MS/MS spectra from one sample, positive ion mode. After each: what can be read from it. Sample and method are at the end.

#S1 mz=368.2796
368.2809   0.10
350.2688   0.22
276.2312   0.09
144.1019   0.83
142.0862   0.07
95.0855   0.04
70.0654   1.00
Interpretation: The ion is C21H38NO4+. Likely class: Carboxylic acids and derivatives. It comes off at 407 s.
Assigned peaks: m/z 70.0654 C4H8N+ | m/z 95.0855 C7H11+ | m/z 142.0862 C7H12NO2+ | m/z 144.1019 C7H14NO2+ | m/z 276.2312 C18H30NO+ (loss of C3H8O3) | m/z 350.2688 C21H36NO3+ (loss of H2O) | m/z 368.2809 C21H38NO4+ precursor

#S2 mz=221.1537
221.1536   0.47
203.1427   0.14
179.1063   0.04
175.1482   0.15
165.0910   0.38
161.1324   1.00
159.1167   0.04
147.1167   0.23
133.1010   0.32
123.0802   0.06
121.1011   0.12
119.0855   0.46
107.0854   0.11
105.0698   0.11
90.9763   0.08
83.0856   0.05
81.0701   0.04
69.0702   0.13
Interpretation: The ion is C14H21O2+. It comes off at 409 s.
Assigned peaks: m/z 69.0702 C5H9+ | m/z 81.0701 C6H9+ | m/z 83.0856 C6H11+ | m/z 105.0698 C8H9+ | m/z 107.0854 C8H11+ | m/z 119.0855 C9H11+ | m/z 121.1011 C9H13+ | m/z 123.0802 C8H11O+ (loss of C6H10O) | m/z 133.1010 C10H13+ (loss of C4H8O2) | m/z 147.1167 C11H15+ (loss of C3H6O2) | m/z 159.1167 C12H15+ (loss of C2H6O2) | m/z 161.1324 C12H17+ (loss of C2H4O2) | m/z 165.0910 C10H13O2+ (loss of C4H8) | m/z 175.1482 C13H19+ (loss of CH2O2) | m/z 179.1063 C11H15O2+ (loss of C3H6) | m/z 203.1427 C14H19O+ (loss of H2O) | m/z 221.1536 C14H21O2+ precursor

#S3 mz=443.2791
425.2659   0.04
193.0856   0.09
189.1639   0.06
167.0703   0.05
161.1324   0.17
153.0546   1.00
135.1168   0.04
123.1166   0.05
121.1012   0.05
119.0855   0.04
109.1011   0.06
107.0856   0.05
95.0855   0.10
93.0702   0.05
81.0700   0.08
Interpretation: The ion is C27H39O5+. Likely class: Prenol lipids. It comes off at 417 s.
Assigned peaks: m/z 81.0700 C6H9+ | m/z 93.0702 C7H9+ | m/z 95.0855 C7H11+ | m/z 107.0856 C8H11+ | m/z 109.1011 C8H13+ | m/z 119.0855 C9H11+ | m/z 121.1012 C9H13+ | m/z 123.1166 C9H15+ | m/z 135.1168 C10H15+ | m/z 153.0546 C8H9O3+ | m/z 161.1324 C12H17+ | m/z 167.0703 C9H11O3+ | m/z 189.1639 C14H21+ | m/z 193.0856 C11H13O3+

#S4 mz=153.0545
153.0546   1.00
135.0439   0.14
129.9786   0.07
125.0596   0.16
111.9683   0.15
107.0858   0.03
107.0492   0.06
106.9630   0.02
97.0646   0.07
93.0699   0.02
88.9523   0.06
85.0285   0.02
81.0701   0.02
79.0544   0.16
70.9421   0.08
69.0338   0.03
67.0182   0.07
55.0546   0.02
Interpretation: The ion is C8H9O3+. It comes off at 419 s.
Assigned peaks: m/z 55.0546 C4H7+ (loss of C4H2O3) | m/z 67.0182 C4H3O+ (loss of C4H6O2) | m/z 69.0338 C4H5O+ (loss of C4H4O2) | m/z 79.0544 C6H7+ (loss of C2H2O3) | m/z 81.0701 C6H9+ (loss of C2O3) | m/z 85.0285 C4H5O2+ (loss of C4H4O) | m/z 97.0646 C6H9O+ (loss of C2O2) | m/z 107.0492 C7H7O+ (loss of CH2O2) | m/z 125.0596 C7H9O2+ (loss of CO) | m/z 135.0439 C8H7O2+ (loss of H2O) | m/z 153.0546 C8H9O3+ precursor

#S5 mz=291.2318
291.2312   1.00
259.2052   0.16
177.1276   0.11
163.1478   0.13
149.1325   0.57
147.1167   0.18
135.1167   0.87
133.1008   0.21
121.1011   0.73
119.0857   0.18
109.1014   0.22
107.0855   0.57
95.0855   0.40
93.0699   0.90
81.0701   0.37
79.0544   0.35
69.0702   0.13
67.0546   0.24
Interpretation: The ion is C19H31O2+. Likely class: Fatty Acyls. It comes off at 420 s.
Assigned peaks: m/z 67.0546 C5H7+ | m/z 69.0702 C5H9+ | m/z 79.0544 C6H7+ | m/z 81.0701 C6H9+ | m/z 93.0699 C7H9+ | m/z 95.0855 C7H11+ | m/z 107.0855 C8H11+ | m/z 109.1014 C8H13+ | m/z 119.0857 C9H11+ | m/z 121.1011 C9H13+ | m/z 133.1008 C10H13+ | m/z 135.1167 C10H15+ | m/z 147.1167 C11H15+ | m/z 149.1325 C11H17+ | m/z 163.1478 C12H19+ | m/z 177.1276 C12H17O+ | m/z 259.2052 C18H27O+ (loss of CH4O) | m/z 291.2312 C19H31O2+ precursor

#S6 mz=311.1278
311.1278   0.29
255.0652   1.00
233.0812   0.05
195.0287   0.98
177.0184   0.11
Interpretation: The ion is C19H19O4+. May be an in-source fragment. It comes off at 421 s.
Assigned peaks: m/z 177.0184 C9H5O4+ | m/z 233.0812 C13H13O4+ (loss of C6H6) | m/z 255.0652 C15H11O4+ (loss of C4H8) | m/z 311.1278 C19H19O4+ precursor

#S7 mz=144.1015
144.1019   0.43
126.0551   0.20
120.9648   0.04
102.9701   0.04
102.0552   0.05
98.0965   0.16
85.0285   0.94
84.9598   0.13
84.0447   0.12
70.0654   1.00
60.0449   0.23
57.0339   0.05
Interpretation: The ion is C7H14NO2+. May be an in-source fragment. It comes off at 421 s.
Assigned peaks: m/z 57.0339 C3H5O+ (loss of C4H9NO) | m/z 60.0449 C2H6NO+ (loss of C5H8O) | m/z 70.0654 C4H8N+ (loss of C3H6O2) | m/z 84.0447 C4H6NO+ (loss of C3H8O) | m/z 85.0285 C4H5O2+ (loss of C3H9N) | m/z 98.0965 C6H12N+ (loss of CH2O2) | m/z 102.0552 C4H8NO2+ (loss of C3H6) | m/z 144.1019 C7H14NO2+ precursor

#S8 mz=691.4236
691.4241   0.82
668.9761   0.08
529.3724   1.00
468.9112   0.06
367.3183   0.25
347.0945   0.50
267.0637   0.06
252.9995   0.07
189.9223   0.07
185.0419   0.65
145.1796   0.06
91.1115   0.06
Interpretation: No annotation. It comes off at 427 s.

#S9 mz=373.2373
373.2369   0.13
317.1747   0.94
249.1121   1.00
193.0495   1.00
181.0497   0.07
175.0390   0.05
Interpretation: The ion is C23H33O4+. It comes off at 428 s.
Assigned peaks: m/z 175.0390 C10H7O3+ | m/z 181.0497 C9H9O4+ | m/z 193.0495 C10H9O4+ | m/z 249.1121 C14H17O4+ | m/z 317.1747 C19H25O4+ (loss of C4H8) | m/z 373.2369 C23H33O4+ precursor

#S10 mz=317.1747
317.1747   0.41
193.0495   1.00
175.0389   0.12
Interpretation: The ion is C19H25O4+. It comes off at 428 s.
Assigned peaks: m/z 175.0389 C10H7O3+ | m/z 193.0495 C10H9O4+ | m/z 317.1747 C19H25O4+ precursor

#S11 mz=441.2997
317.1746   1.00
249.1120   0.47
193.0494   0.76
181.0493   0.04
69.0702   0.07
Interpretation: The ion is C28H41O4+. It comes off at 430 s.
Assigned peaks: m/z 69.0702 C5H9+ | m/z 181.0493 C9H9O4+ | m/z 193.0494 C10H9O4+ | m/z 249.1120 C14H17O4+ | m/z 317.1746 C19H25O4+

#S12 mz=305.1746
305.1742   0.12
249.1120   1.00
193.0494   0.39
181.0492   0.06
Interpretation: The ion is C18H25O4+. It comes off at 431 s.
Assigned peaks: m/z 181.0492 C9H9O4+ | m/z 193.0494 C10H9O4+ | m/z 249.1120 C14H17O4+ (loss of C4H8) | m/z 305.1742 C18H25O4+ precursor

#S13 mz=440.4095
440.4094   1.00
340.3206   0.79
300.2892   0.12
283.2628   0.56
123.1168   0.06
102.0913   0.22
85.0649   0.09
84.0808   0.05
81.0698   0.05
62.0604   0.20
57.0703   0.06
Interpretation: Likely formula C27H53NO3 ([M+H]+, ion C27H54NO3+). Likely class: Fatty Acyls. It comes off at 435 s.
Assigned peaks: m/z 57.0703 C4H9+ | m/z 62.0604 C2H8NO+ | m/z 81.0698 C6H9+ | m/z 84.0808 C5H10N+ | m/z 85.0649 C5H9O+ | m/z 102.0913 C5H12NO+ | m/z 123.1168 C9H15+ | m/z 283.2628 C18H35O2+ | m/z 300.2892 C18H38NO2+ | m/z 340.3206 C21H42NO2+ | m/z 440.4094 C27H54NO3+ precursor
Structure candidates for C27H53NO3 [M+H]+, most likely first: CCCCCCCCCCCCCCCC(=O)OCCN1C(C)(C)CC(O)CC1(C)C (in silico) 0.20 | none of these 0.80

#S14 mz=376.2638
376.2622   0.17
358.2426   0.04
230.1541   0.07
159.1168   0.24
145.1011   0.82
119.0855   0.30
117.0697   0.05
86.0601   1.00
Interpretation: Ion formula probably C26H34NO+. It comes off at 444 s.
Assigned peaks: m/z 86.0601 C4H8NO+ | m/z 117.0697 C9H9+ | m/z 119.0855 C9H11+ | m/z 145.1011 C11H13+ | m/z 159.1168 C12H15+ | m/z 230.1541 C15H20NO+ | m/z 376.2622 C26H34NO+ precursor

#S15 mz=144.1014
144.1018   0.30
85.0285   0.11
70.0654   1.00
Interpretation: The ion is C7H14NO2+. It comes off at 447 s.
Assigned peaks: m/z 70.0654 C4H8N+ (loss of C3H6O2) | m/z 85.0285 C4H5O2+ (loss of C3H9N) | m/z 144.1018 C7H14NO2+ precursor

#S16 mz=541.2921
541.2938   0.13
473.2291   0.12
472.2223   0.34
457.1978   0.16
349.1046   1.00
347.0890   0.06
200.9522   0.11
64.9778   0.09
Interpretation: Not annotated. It comes off at 449 s.

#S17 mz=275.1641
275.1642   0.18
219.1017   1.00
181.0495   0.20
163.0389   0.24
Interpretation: Ion formula probably C17H23O3+. It comes off at 454 s.
Assigned peaks: m/z 163.0389 C9H7O3+ | m/z 219.1017 C13H15O3+ (loss of C4H8) | m/z 275.1642 C17H23O3+ precursor

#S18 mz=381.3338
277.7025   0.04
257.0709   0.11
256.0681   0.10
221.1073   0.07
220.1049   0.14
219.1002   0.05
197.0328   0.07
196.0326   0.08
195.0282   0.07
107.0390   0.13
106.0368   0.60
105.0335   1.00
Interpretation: Unknown. It comes off at 455 s.

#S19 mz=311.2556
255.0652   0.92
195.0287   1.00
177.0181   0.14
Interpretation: No confident match or formula. It comes off at 459 s.

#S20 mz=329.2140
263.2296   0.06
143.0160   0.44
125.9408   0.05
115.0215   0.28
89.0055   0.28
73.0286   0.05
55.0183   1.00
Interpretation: Unassigned. It comes off at 460 s.

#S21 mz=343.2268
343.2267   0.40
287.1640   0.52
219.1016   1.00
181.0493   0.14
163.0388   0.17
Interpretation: The ion is C22H31O3+. It comes off at 463 s.
Assigned peaks: m/z 163.0388 C9H7O3+ | m/z 219.1016 C13H15O3+ | m/z 287.1640 C18H23O3+ (loss of C4H8) | m/z 343.2267 C22H31O3+ precursor

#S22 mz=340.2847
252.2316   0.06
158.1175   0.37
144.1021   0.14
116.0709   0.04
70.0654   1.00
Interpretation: Likely formula C20H37NO3 ([M+H]+, ion C20H38NO3+). Likely class: Carboxylic acids and derivatives. It comes off at 468 s.
Assigned peaks: m/z 70.0654 C4H8N+ | m/z 116.0709 C5H10NO2+ | m/z 144.1021 C7H14NO2+ | m/z 158.1175 C8H16NO2+ | m/z 252.2316 C16H30NO+ (loss of C4H8O2)

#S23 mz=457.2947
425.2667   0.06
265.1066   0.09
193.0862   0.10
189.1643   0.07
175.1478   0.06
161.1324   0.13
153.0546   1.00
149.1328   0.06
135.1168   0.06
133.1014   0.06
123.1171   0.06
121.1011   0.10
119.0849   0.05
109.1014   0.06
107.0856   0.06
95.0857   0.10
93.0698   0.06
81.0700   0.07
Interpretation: The ion is C28H41O5+. It comes off at 473 s.
Assigned peaks: m/z 81.0700 C6H9+ | m/z 93.0698 C7H9+ | m/z 95.0857 C7H11+ | m/z 107.0856 C8H11+ | m/z 109.1014 C8H13+ | m/z 119.0849 C9H11+ | m/z 121.1011 C9H13+ | m/z 123.1171 C9H15+ | m/z 133.1014 C10H13+ | m/z 135.1168 C10H15+ | m/z 149.1328 C11H17+ | m/z 153.0546 C8H9O3+ | m/z 161.1324 C12H17+ | m/z 175.1478 C13H19+ | m/z 189.1643 C14H21+ | m/z 193.0862 C11H13O3+ | m/z 265.1066 C14H17O5+

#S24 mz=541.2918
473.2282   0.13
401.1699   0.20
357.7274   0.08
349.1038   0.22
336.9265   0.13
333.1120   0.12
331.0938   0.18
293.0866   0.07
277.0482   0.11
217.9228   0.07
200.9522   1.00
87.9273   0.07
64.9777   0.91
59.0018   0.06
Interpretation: No annotation. It comes off at 474 s.

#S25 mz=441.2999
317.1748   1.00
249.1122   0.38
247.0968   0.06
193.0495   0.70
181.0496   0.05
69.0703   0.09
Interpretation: The ion is C28H41O4+. It comes off at 477 s.
Assigned peaks: m/z 69.0703 C5H9+ | m/z 181.0496 C9H9O4+ | m/z 193.0495 C10H9O4+ | m/z 247.0968 C14H15O4+ | m/z 249.1122 C14H17O4+ | m/z 317.1748 C19H25O4+

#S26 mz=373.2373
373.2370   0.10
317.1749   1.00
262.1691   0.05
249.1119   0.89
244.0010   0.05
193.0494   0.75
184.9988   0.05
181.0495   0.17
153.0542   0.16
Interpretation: The ion is C23H33O4+. It comes off at 477 s.
Assigned peaks: m/z 153.0542 C8H9O3+ | m/z 181.0495 C9H9O4+ | m/z 193.0494 C10H9O4+ | m/z 249.1119 C14H17O4+ | m/z 317.1749 C19H25O4+ (loss of C4H8) | m/z 373.2370 C23H33O4+ precursor

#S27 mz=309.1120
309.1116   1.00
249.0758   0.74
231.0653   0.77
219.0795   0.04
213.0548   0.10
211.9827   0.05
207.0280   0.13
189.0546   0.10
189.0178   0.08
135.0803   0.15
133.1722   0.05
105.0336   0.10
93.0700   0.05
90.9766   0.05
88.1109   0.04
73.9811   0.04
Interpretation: Likely formula C19H16O4 ([M+H]+, ion C19H17O4+). It comes off at 485 s.
Assigned peaks: m/z 93.0700 C7H9+ | m/z 105.0336 C7H5O+ | m/z 135.0803 C9H11O+ | m/z 189.0546 C11H9O3+ | m/z 213.0548 C13H9O3+ (loss of C6H8O) | m/z 219.0795 C16H11O+ (loss of C3H6O3) | m/z 231.0653 C13H11O4+ (loss of C6H6) | m/z 309.1116 C19H17O4+ precursor

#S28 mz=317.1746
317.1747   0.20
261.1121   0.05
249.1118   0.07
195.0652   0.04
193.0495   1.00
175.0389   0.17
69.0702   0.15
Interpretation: The ion is C19H25O4+. It comes off at 493 s.
Assigned peaks: m/z 69.0702 C5H9+ | m/z 175.0389 C10H7O3+ | m/z 193.0495 C10H9O4+ | m/z 195.0652 C10H11O4+ | m/z 249.1118 C14H17O4+ (loss of C5H8) | m/z 261.1121 C15H17O4+ (loss of C4H8) | m/z 317.1747 C19H25O4+ precursor

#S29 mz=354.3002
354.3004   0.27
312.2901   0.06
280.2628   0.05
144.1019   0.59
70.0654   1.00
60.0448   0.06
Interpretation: Likely formula C21H39NO3 ([M+H]+, ion C21H40NO3+). Likely class: Carboxylic acids and derivatives. It comes off at 497 s.
Assigned peaks: m/z 60.0448 C2H6NO+ | m/z 70.0654 C4H8N+ | m/z 144.1019 C7H14NO2+ | m/z 280.2628 C18H34NO+ (loss of C3H6O2) | m/z 312.2901 C19H38NO2+ (loss of C2H2O) | m/z 354.3004 C21H40NO3+ precursor

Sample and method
Source given for the study: environmental samples
Acquired on: Q Exactive
Method: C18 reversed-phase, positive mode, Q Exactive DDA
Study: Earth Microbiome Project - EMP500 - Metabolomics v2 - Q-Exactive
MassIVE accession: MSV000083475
